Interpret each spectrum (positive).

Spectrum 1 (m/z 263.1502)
* m/z 86.060: 5 C4H8NO+
* m/z 86.097: 8 C5H12N+
* m/z 110.071: 14 C5H8N3+
* m/z 127.098: 9 C5H11N4+
* m/z 185.107: 11 C12H13N2+ (loss of CH6N2O2)
* m/z 188.071: 4 C11H10NO2+ (loss of C2H9N3)
* m/z 227.129: 33 C13H15N4+ (loss of 2 H2O)
* m/z 245.140: 100 C13H17N4O+ (loss of H2O)
* m/z 246.142: 8
Identity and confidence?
Formula only (level 4): C13H18N4O2, [M+H]+. It comes off at 65 s.

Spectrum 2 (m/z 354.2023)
* m/z 70.065: 12 C4H8N+
* m/z 72.081: 14 C4H10N+
* m/z 84.045: 10 C4H6NO+
* m/z 84.081: 27 C5H10N+
* m/z 86.097: 13 C5H12N+
* m/z 110.071: 33 C5H8N3+
* m/z 116.071: 14 C5H10NO2+
* m/z 120.081: 9 C8H10N+
* m/z 129.102: 8 C6H13N2O+
* m/z 147.004: 7 C3H3N2O5+
* m/z 156.076: 32 C6H10N3O2+
* m/z 166.086: 10 C9H12NO2+
* m/z 196.094: 6
* m/z 308.196: 33 C16H26N3O3+ (loss of CH2O2)
* m/z 308.900: 11
* m/z 354.203: 100 C17H28N3O5+ (precursor)
Identity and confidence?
Ion C17H28N3O5+, likely [M+H]+ of C17H27N3O5; structure open. Confidence 0.71. It comes off at 72 s.

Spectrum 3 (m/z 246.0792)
* m/z 56.050: 5 C3H6N+
* m/z 70.065: 5 C4H8N+
* m/z 72.081: 5 C4H10N+
* m/z 84.081: 8 C5H10N+
* m/z 86.097: 21 C5H12N+
* m/z 104.053: 5 C4H10NS+
* m/z 130.086: 5 C6H12NO2+
* m/z 132.102: 4 C6H14NO2+
* m/z 146.060: 5 C9H8NO+
* m/z 147.113: 5
* m/z 182.064: 59 C9H12NOS+ (loss of CH2O2 + H2O)
* m/z 188.071: 20
* m/z 210.059: 36 C10H12NO2S+ (loss of 2 H2O)
* m/z 228.069: 100 C10H14NO3S+ (loss of H2O)
* m/z 229.072: 6
* m/z 246.080: 6 C10H16NO4S+ (precursor)
Identity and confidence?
Tentative composition C10H16NO4S+. Confidence 0.54. It comes off at 51 s.

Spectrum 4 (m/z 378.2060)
* m/z 58.066: 29 C3H8N+
* m/z 70.066: 6 C4H8N+
* m/z 84.081: 5 C5H10N+
* m/z 86.097: 7 C5H12N+
* m/z 102.037: 8 C4H8NS+
* m/z 103.021: 5 C4H7OS+
* m/z 114.037: 5 C5H8NS+
* m/z 114.055: 34 C5H8NO2+
* m/z 120.048: 10 C4H10NOS+
* m/z 149.074: 40 C5H13N2OS+
* m/z 154.086: 10 C8H12NO2+
* m/z 191.085: 100
* m/z 217.136: 6 C10H21N2OS+
* m/z 231.116: 11 C10H19N2O2S+
* m/z 248.143: 44 C10H22N3O2S+
* m/z 261.127: 5 C11H21N2O3S+
* m/z 303.136: 25 C13H23N2O4S+ (loss of C3H9NO)
* m/z 360.195: 7 C16H30N3O4S+ (loss of H2O)
* m/z 378.204: 21 C16H32N3O5S+ (precursor)
What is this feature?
Ion C16H32N3O5S+, likely [M+H]+ of C16H31N3O5S; structure open. Likely class: Carboxylic acids and derivatives. Confidence 0.99. It comes off at 62 s.

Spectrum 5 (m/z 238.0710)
* m/z 72.081: 9
* m/z 84.081: 7
* m/z 120.081: 5 C8H10N+
* m/z 146.060: 8 C9H8NO+ (loss of C2H4O4)
* m/z 147.068: 6
* m/z 148.076: 8 C9H10NO+ (loss of C2H2O4)
* m/z 154.932: 7
* m/z 172.942: 17
* m/z 190.953: 17
* m/z 192.066: 100 C10H10NO3+ (loss of CH2O2)
* m/z 192.102: 6
* m/z 195.958: 10
* m/z 213.970: 13
* m/z 220.134: 7
Best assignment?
Ion C11H12NO5+, likely [M+H]+ of C11H11NO5; structure open. Confidence 0.90. It comes off at 48 s.
Candidates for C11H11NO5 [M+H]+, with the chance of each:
N-(carboxycarbonyl)-phenylalanine, O=C(O)C(=O)NC(Cc1ccccc1)C(=O)O, p=0.40
none of these, p=0.60
